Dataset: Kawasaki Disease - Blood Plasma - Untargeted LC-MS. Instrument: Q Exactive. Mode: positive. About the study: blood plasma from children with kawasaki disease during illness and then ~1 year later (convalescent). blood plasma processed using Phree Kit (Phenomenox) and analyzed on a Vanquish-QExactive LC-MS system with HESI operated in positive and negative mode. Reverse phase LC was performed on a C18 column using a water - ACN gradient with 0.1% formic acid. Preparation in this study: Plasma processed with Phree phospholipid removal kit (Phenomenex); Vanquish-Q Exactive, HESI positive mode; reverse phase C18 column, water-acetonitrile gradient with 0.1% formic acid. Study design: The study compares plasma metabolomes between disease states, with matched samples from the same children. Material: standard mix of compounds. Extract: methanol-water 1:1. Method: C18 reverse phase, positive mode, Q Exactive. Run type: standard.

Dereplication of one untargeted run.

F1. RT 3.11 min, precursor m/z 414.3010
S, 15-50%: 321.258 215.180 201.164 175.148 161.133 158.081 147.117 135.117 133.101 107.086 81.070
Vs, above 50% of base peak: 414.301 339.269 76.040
Ion formula C26H40NO3+; adduct and structure open. Likely class: Steroids and steroid derivatives. Estimated probability 1.00.
Peak assignments: 76.040 = C2H6NO2+; 81.070 = C6H9+; 107.086 = C8H11+; 133.101 = C10H13+; 135.117 = C10H15+; 147.117 = C11H15+; 158.081 = C7H12NO3+; 161.133 = C12H17+; 175.148 = C13H19+; 201.164 = C15H21+; 215.180 = C16H23+; 321.258 = C24H33+ (C2H7NO3 lost); 339.269 = C24H35O+ (C2H5NO2 lost); 414.301 = C26H40NO3+ precursor

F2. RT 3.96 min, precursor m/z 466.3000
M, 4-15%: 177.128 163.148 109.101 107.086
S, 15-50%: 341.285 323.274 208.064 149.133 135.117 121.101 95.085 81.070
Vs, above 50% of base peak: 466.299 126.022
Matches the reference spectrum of Taurolithocholic acid. Formula C26H45NO5S, ion [M+H-H2O]+, structure CC(CCC(=O)NCCS(=O)(=O)O)C1CCC2C3CCC4CC(O)CCC4(C)C3CCC12C. A positional isomer or stereoisomer could give the same spectrum. Class: Lipids and lipid-like molecules / Steroids and steroid derivatives.
Peak assignments: 81.070 = C6H9+; 95.085 = C7H11+; 107.086 = C8H11+; 109.101 = C8H13+; 121.101 = C9H13+; 126.022 = C2H8NO3S+; 135.117 = C10H15+; 149.133 = C11H17+; 163.148 = C12H19+; 177.128 = C12H17O+; 208.064 = C7H14NO4S+ (piece *C(C)CCC(=O)NCCS(=O)(=O)O); 323.274 = C24H35+; 341.285 = C24H37O+; 466.299 = C26H44NO4S+ precursor

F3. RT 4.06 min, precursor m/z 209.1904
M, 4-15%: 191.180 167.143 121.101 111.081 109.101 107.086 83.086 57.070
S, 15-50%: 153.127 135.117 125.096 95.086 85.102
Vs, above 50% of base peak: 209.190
Ion formula C14H25O+; adduct and structure open. Estimated probability 1.00.
Candidates for C14H26O2 [M+H-H2O]+, with the chance of each: 2,4,7,9-Tetramethyl-5-decyne-4,7-diol, CC(C)CC(C)(O)C#CC(C)(O)CC(C)C 30%; other 70%
Peak assignments: 57.070 = C4H9+; 83.086 = C6H11+; 85.102 = C6H13+; 95.086 = C7H11+; 107.086 = C8H11+; 109.101 = C8H13+; 111.081 = C7H11O+ (C7H14 lost); 121.101 = C9H13+ (C5H12O lost); 125.096 = C8H13O+ (C6H12 lost); 135.117 = C10H15+ (C4H10O lost); 153.127 = C10H17O+ (C4H8 lost); 167.143 = C11H19O+ (C3H6 lost); 191.180 = C14H23+ (H2O lost); 209.190 = C14H25O+ precursor

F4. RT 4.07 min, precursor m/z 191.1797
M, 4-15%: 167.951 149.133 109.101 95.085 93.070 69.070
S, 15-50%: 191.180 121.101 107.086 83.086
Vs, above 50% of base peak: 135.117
Ion formula C14H23+; adduct and structure open. Estimated probability 1.00.
Candidates for C14H24O [M+H-H2O]+, with the chance of each: CC(C)=CC1(O)C2(C)CCC(C2)C1(C)C 8%; 2-methyl-4-(2,6,6-trimethylcyclohexen-1-yl)but-3-en-2-ol, CC1=C(C=CC(C)(C)O)C(C)(C)CCC1 4%; 1,2,3,3,5,6-hexamethylbicyclo[2.2.2]oct-5-en-2-ol, CC1=C(C)C2(C)CCC1C(C)(C)C2(C)O 3%; other 85%
Peak assignments: 69.070 = C5H9+; 83.086 = C6H11+; 93.070 = C7H9+ (C7H14 lost); 95.085 = C7H11+ (C7H12 lost); 107.086 = C8H11+ (C6H12 lost); 109.101 = C8H13+ (C6H10 lost); 121.101 = C9H13+ (C5H10 lost); 135.117 = C10H15+ (C4H8 lost); 149.133 = C11H17+ (C3H6 lost); 191.180 = C14H23+ precursor

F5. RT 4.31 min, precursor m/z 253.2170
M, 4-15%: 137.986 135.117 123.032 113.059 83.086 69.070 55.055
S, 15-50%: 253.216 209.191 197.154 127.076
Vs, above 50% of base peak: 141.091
Ion formula C16H29O2+; adduct and structure open. Estimated probability 0.99.
Peak assignments: 55.055 = C4H7+; 69.070 = C5H9+; 83.086 = C6H11+; 113.059 = C6H9O2+; 127.076 = C7H11O2+; 135.117 = C10H15+; 141.091 = C8H13O2+; 197.154 = C12H21O2+ (C4H8 lost); 209.191 = C14H25O+ (C2H4O lost); 253.216 = C16H29O2+ precursor

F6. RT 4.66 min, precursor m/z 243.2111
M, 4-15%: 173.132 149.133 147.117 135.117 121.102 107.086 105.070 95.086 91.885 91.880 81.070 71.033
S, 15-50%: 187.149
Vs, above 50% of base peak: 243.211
Ion formula C18H27+; adduct and structure open. Estimated probability 0.98.
Peak assignments: 81.070 = C6H9+; 95.086 = C7H11+; 105.070 = C8H9+; 107.086 = C8H11+; 121.102 = C9H13+; 135.117 = C10H15+; 147.117 = C11H15+ (C7H12 lost); 149.133 = C11H17+ (C7H10 lost); 173.132 = C13H17+ (C5H10 lost); 187.149 = C14H19+ (C4H8 lost); 243.211 = C18H27+ precursor

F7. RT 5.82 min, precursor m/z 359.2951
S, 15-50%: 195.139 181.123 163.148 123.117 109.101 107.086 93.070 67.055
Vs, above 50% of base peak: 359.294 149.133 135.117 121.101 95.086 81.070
Neutral formula C24H40O3 ([M+H-H2O]+); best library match Lithocholic acid, SMILES CC(CCC(=O)O)C1CCC2C3CCC4CC(O)CCC4(C)C3CCC12C.
Peak assignments: 67.055 = C5H7+; 81.070 = C6H9+; 93.070 = C7H9+; 95.086 = C7H11+; 107.086 = C8H11+; 109.101 = C8H13+; 121.101 = C9H13+; 123.117 = C9H15+; 135.117 = C10H15+; 149.133 = C11H17+; 163.148 = C12H19+; 181.123 = C11H17O2+; 195.139 = C12H19O2+; 359.294 = C24H39O2+ precursor

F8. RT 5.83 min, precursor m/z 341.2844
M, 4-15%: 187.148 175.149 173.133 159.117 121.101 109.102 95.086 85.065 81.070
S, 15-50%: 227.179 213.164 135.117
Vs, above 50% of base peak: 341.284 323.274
Ion formula C24H37O+; adduct and structure open. Likely class: Steroids and steroid derivatives. Estimated probability 1.00.
Candidates, with the chance of each: CC(CCC=O)C1CCC2C3CCC4CC(O)CCC4(C)C3=CCC12C as [M+H-H2O]+ 4%; CC(=O)CCCC1CCC2C3CC=C4CC(O)CCC4(C)C3CCC12C as [M+H-H2O]+ 3%; Lithocholic acid, CC(CCC(=O)O)C1CCC2C3CCC4CC(O)CCC4(C)C3CCC12C as [M+H-2H2O]+ 3%; other 90%
Peak assignments: 81.070 = C6H9+; 85.065 = C5H9O+; 95.086 = C7H11+; 109.102 = C8H13+; 121.101 = C9H13+; 135.117 = C10H15+; 159.117 = C12H15+; 173.133 = C13H17+; 175.149 = C13H19+; 187.148 = C14H19+; 213.164 = C16H21+; 227.179 = C17H23+; 323.274 = C24H35+ (H2O lost); 341.284 = C24H37O+ precursor

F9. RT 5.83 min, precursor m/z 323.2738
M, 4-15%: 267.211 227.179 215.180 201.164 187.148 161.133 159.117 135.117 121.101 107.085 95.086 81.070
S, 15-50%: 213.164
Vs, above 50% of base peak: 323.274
Ion formula C24H35+; adduct and structure open. Estimated probability 0.94.
Peak assignments: 81.070 = C6H9+; 95.086 = C7H11+; 107.085 = C8H11+; 121.101 = C9H13+; 135.117 = C10H15+; 159.117 = C12H15+; 161.133 = C12H17+; 187.148 = C14H19+; 201.164 = C15H21+; 213.164 = C16H21+; 215.180 = C16H23+; 227.179 = C17H23+ (C7H12 lost); 267.211 = C20H27+ (C4H8 lost); 323.274 = C24H35+ precursor

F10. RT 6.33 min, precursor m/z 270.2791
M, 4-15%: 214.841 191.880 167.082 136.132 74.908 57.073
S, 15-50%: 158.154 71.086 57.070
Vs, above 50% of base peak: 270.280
Likely formula C17H35NO ([M+H]+, ion C17H36NO+). Estimated probability 0.94.
Candidates for C17H35NO [M+H]+, with the chance of each: N,N-bis(2-ethylhexyl)formamide, CCCCC(CC)CN(C=O)CC(CC)CCCC 28%; N,N-dioctylformamide, CCCCCCCCN(C=O)CCCCCCCC 6%; N-octylnonanamide, CCCCCCCCNC(=O)CCCCCCCC 4%; other 62%
Peak assignments: 57.070 = C4H9+; 71.086 = C5H11+; 158.154 = C9H20NO+; 270.280 = C17H36NO+ precursor

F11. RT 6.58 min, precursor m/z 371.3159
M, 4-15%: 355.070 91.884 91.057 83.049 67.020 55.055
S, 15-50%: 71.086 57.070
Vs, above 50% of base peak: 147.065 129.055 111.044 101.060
Neutral formula C22H42O4 ([M+H]+); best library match Di(2-ethylhexyl) adipate, SMILES CCCCC(CC)COC(=O)CCCCC(=O)OCC(CC)CCCC. Class: Fatty Acyls.
Peak assignments: 55.055 = C4H7+; 57.070 = C4H9+ (piece *CCCC); 71.086 = C5H11+; 83.049 = C5H7O+; 101.060 = C5H9O2+; 111.044 = C6H7O2+; 129.055 = C6H9O3+; 147.065 = C6H11O4+
